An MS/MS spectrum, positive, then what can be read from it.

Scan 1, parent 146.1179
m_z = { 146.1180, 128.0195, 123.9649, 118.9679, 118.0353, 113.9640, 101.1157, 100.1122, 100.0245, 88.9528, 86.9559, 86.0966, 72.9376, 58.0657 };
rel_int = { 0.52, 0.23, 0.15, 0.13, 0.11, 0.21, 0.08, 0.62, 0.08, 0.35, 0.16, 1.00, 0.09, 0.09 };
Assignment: Composition C7H16NO2+; not identified further. Likely class: Carboxylic acids and derivatives. Elutes at 18 s.
Peaks:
  146.1180 precursor
  100.1122 C6H14N+
  86.0966 C5H12N+
  58.0657 C3H8N+

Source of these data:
Instrument: Q Exactive
Study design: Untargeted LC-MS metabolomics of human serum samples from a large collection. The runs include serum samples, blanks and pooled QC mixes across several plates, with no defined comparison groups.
Run type: blank
Data set: U19 T1000 Serum Untargeted Metabolomics
Accession: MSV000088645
